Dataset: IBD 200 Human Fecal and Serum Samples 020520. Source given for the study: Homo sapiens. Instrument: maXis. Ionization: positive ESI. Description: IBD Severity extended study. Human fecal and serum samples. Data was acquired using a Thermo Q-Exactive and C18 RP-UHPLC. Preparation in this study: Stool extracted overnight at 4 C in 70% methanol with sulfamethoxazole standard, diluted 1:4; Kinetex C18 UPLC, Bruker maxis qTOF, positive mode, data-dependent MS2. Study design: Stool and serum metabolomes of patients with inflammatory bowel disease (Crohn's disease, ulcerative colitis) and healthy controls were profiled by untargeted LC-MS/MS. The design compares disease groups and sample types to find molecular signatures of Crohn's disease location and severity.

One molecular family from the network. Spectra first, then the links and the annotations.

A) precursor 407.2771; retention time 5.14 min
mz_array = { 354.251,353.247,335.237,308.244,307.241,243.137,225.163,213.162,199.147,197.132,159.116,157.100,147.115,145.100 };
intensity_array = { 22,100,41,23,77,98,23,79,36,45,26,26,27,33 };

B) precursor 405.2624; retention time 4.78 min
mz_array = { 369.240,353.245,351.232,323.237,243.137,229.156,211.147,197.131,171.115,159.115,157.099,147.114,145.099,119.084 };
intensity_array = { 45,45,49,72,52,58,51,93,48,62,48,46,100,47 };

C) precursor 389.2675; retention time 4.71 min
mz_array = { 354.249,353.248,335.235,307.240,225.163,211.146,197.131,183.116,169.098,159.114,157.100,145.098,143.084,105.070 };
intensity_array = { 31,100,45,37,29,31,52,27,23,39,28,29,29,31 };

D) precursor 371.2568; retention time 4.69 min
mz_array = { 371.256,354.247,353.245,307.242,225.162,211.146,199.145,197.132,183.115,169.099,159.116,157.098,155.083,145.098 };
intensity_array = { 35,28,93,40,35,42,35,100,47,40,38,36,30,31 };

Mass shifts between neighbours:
A - C: 18.010 (+H2O)
A - D: 36.020 (+H4O2)
A - B: 2.015 (+H2)

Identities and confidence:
A: Level 2: 3-alpha-7-beta-12-keto | C24H38O5 | [M+H]+ | CC(CCC(=O)O)C1CCC2C3C(O)CC4CC(O)CCC4(C)C3CC(=O)C12C. Compound class: Lipids and lipid-like molecules / Steroids and steroid derivatives.
C: The ion is C24H37O4+. Class: Steroids and steroid derivatives.
D: The ion is C24H35O3+. Possibly formed in the source.
B: C24H37O5+; most likely C24H36O5 as [M+H]+. No structure assigned. Class: Steroids and steroid derivatives.
